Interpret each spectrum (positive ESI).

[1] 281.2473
strong (>30%): 69.0704 [C5H9+] 81.0703 [C6H9+] 95.0858 [C7H11+] 83.0859 [C6H11+] 97.1015 [C7H13+] 67.0548 [C5H7+] 55.0549 [C4H7+] 57.0706 [C4H9+] 109.1013 [C8H13+] 245.2256
ID: Level 3: C18H32O2 | [M+H]+ | FA 18:2 or isomer. Observed at 88 s.

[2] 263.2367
strong (>30%): 81.0703 [C6H9+] 263.2363 [C18H31O+ precursor] 95.0858 [C7H11+] 67.0548 [C5H7+] 245.2259 [C18H29+ (H2O lost)] 109.1014 [C8H13+] 93.0701 [C7H9+] 69.0705 [C5H9+]
medium (5-30%): 79.0546 [C6H7+] 121.1011 [C9H13+]
ID: The ion is C18H31O+. Likely class: Fatty Acyls. (p = 1.00). Observed at 88 s.

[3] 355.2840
strong (>30%): 81.0703 [C6H9+] 95.0858 [C7H11+] 67.0548 [C5H7+] 72.0813 109.1013 [C8H13+] 69.0703 [C5H9+] 83.0860 [C6H11+] 55.0550 [C4H7+] 135.1168 [C10H15+] 263.2353
ID: Ion C21H39O4+, likely [M+H]+ of C21H38O4; structure open. Likely class: Fatty Acyls. (p = 0.93). Observed at 89 s.

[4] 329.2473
strong (>30%): 329.2462 [C22H33O2+ precursor] 81.0704 [C6H9+] 95.0858 [C7H11+] 57.0706 [C4H9+] 72.0813 67.0548 [C5H7+] 93.0702 [C7H9+] 313.2729
medium (5-30%): 109.1013 [C8H13+] 79.0547 [C6H7+]
ID: The ion is C22H33O2+. (p = 1.00). Observed at 90 s.

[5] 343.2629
strong (>30%): 343.2621 [C23H35O2+ precursor] 81.0703 [C6H9+] 91.0545 [C7H7+] 93.0702 [C7H9+]
medium (5-30%): 67.0548 [C5H7+] 95.0858 [C7H11+] 131.0854 [C10H11+] 119.0855 [C9H11+] 105.0700 [C8H9+] 107.0857 [C8H11+]
ID: The ion is C23H35O2+. Likely class: Fatty Acyls. (p = 1.00). Observed at 91 s.

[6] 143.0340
strong (>30%): 99.0443 [C5H7O2+ (CO2 lost)] 143.0338 [C6H7O4+ precursor] 71.0497 [C4H7O+ (C2O3 lost)]
medium (5-30%): 127.0389 113.9638 98.0603 81.0339 [C5H5O+ (CH2O3 lost)] 53.0393 [C4H5+ (C2H2O4 lost)] 56.9429 70.0656
ID: The ion is C6H7O4+. (p = 0.98). Observed at 95 s.

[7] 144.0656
strong (>30%): 99.0443 [C5H7O2+ (CH3NO lost)] 71.0497 [C4H7O+ (C2H3NO2 lost)]
medium (5-30%): 127.0389 [C6H7O3+ (NH3 lost)] 81.0340 [C5H5O+ (CH5NO2 lost)] 53.0393 [C4H5+ (C2H5NO3 lost)] 122.0192 98.0605 85.0289 [C4H5O2+ (C2H5NO lost)]
weak (<5%): 57.0341 [C3H5O+ (C3H5NO2 lost)] 55.0185 [C3H3O+ (C3H7NO2 lost)]
ID: The ion is C6H10NO3+. (p = 1.00). Observed at 95 s.

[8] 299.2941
strong (>30%): 299.2934 [C19H39O2+ precursor] 57.0705 [C4H9+] 69.0704 [C5H9+] 83.0859 [C6H11+] 95.0858 [C7H11+] 81.0703 [C6H9+] 55.0549 [C4H7+] 71.0860 [C5H11+] 97.1016 [C7H13+] 67.0547 [C5H7+]
ID: Ion C19H39O2+, likely [M+H]+ of C19H38O2; structure open. Likely class: Fatty Acyls. (p = 0.98). Observed at 96 s.

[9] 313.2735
strong (>30%): 313.2734 [C19H37O3+ precursor] 57.0706 [C4H9+] 91.0545 [C7H7+] 71.0860 [C5H11+] 95.0858 [C7H11+]
medium (5-30%): 81.0703 [C6H9+] 149.0233 69.0704 [C5H9+] 288.9270 57.0342 [C3H5O+]
ID: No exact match. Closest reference: MG 22:0 ([M+H-H2O]+ 397.3676), shifted by -84.0939 (-C6H12). That gives C19H37O3+. The formula is firmer than the structure. Observed at 96 s.

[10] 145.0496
strong (>30%): 99.0443 [C5H7O2+ (CH2O2 lost)] 71.0497 [C4H7O+ (C2H2O3 lost)]
medium (5-30%): 127.0389 [C6H7O3+ (H2O lost)] 145.0493 [C6H9O4+ precursor] 81.0340 [C5H5O+ (CH2O2 + H2O lost)] 53.0393 [C4H5+ (C2H4O4 lost)] 85.0287 [C4H5O2+ (C2H4O2 lost)] 98.0602 122.0191 57.0342 [C3H5O+ (C3H4O3 lost)]
ID: The ion is C6H9O4+. (p = 1.00). Observed at 97 s.

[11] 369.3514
strong (>30%): 369.3505 [C27H45+ precursor] 147.1166 [C11H15+] 81.0703 [C6H9+] 95.0858 [C7H11+] 109.1013 [C8H13+] 161.1322 [C12H17+] 135.1167 [C10H15+]
medium (5-30%): 67.0548 [C5H7+] 69.0704 [C5H9+] 105.0700 [C8H9+]
ID: The ion is C27H45+. Likely class: Steroids and steroid derivatives. (p = 1.00). Observed at 98 s.

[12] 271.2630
strong (>30%): 271.2624 [C17H35O2+ precursor] 57.0705 [C4H9+] 69.0703 [C5H9+] 95.0858 [C7H11+]
medium (5-30%): 71.0860 [C5H11+] 81.0703 [C6H9+] 55.0549 [C4H7+] 84.9601 103.0756 [C5H11O2+] 83.0860 [C6H11+]
ID: Ion C17H35O2+, likely [M+H]+ of C17H34O2; structure open. (p = 0.98). Observed at 98 s.

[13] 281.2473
strong (>30%): 69.0704 [C5H9+] 81.0703 [C6H9+] 83.0859 [C6H11+] 95.0858 [C7H11+] 67.0548 [C5H7+] 55.0549 [C4H7+] 57.0706 [C4H9+] 97.1014 [C7H13+] 109.1013 [C8H13+] 93.0701 [C7H9+]
ID: The ion is C18H33O2+. Likely class: Fatty Acyls. (p = 1.00). Observed at 99 s.

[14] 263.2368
strong (>30%): 81.0703 [C6H9+] 263.2364 [C18H31O+ precursor] 95.0858 [C7H11+] 67.0548 [C5H7+] 245.2259 [C18H29+ (H2O lost)] 109.1013 [C8H13+] 93.0702 [C7H9+] 69.0704 [C5H9+]
medium (5-30%): 79.0546 [C6H7+] 91.0546 [C7H7+]
ID: The ion is C18H31O+. Likely class: Fatty Acyls. (p = 1.00). Observed at 99 s.

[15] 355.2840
strong (>30%): 81.0704 [C6H9+] 95.0858 [C7H11+] 67.0548 [C5H7+] 72.0813 109.1013 [C8H13+] 69.0704 [C5H9+] 55.0549 [C4H7+] 57.0706 [C4H9+] 121.1010 [C9H13+] 135.1167 [C10H15+]
ID: Ion C21H39O4+, likely [M+H]+ of C21H38O4; structure open. Likely class: Fatty Acyls. (p = 0.93). Observed at 100 s.

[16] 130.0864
strong (>30%): 84.0448 [C4H6NO+ (C2H6O lost)] 86.0968 [C5H12N+ (CO2 lost)]
medium (5-30%): 128.0705 82.0656 [C5H8N+ (CH4O2 lost)] 84.0812 [C5H10N+ (CH2O2 lost)] 97.0079 128.0424
weak (<5%): 85.0481 69.0704 [C5H9+ (CH3NO2 lost)] 130.0861 [C6H12NO2+ precursor]
ID: The ion is C6H12NO2+. (p = 0.99). Observed at 100 s.

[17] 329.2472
strong (>30%): 329.2468 [C22H33O2+ precursor] 81.0703 [C6H9+] 95.0859 [C7H11+] 57.0705 [C4H9+] 67.0548 [C5H7+] 93.0701 [C7H9+] 72.0813 119.0855 [C9H11+]
medium (5-30%): 91.0545 [C7H7+] 313.2736
ID: The ion is C22H33O2+. (p = 1.00). Observed at 100 s.

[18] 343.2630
strong (>30%): 343.2625 [C23H35O2+ precursor] 81.0704 [C6H9+] 93.0702 [C7H9+] 67.0548 [C5H7+] 91.0546 [C7H7+]
medium (5-30%): 131.0856 [C10H11+] 95.0859 [C7H11+] 79.0547 [C6H7+] 105.0701 [C8H9+] 107.0858 [C8H11+]
ID: The ion is C23H35O2+. Likely class: Fatty Acyls. (p = 1.00). Observed at 102 s.

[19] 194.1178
strong (>30%): 194.1174 [C11H16NO2+ precursor] 135.0440 [C8H7O2+ (C3H9N lost)]
medium (5-30%): 172.9523 58.0658 [C3H8N+] 107.0493 [C7H7O+ (C4H9NO lost)] 120.0809 [C8H10N+ (C3H6O2 lost)] 154.9415 81.0704 [C6H9+] 89.0601 81.0340 [C5H5O+]
ID: The ion is C11H16NO2+. (p = 0.91). Observed at 102 s.

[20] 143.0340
strong (>30%): 99.0443 [C5H7O2+ (CO2 lost)] 143.0338 [C6H7O4+ precursor]
medium (5-30%): 71.0497 [C4H7O+ (C2O3 lost)] 127.0389 98.0603 113.9638 81.0339 [C5H5O+ (CH2O3 lost)] 56.9429 70.0657 53.0393 [C4H5+ (C2H2O4 lost)]
ID: The ion is C6H7O4+. (p = 0.98). Observed at 106 s.

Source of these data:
Acquired on: Q Exactive Plus
Method: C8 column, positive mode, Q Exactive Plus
Run type: blank
Project: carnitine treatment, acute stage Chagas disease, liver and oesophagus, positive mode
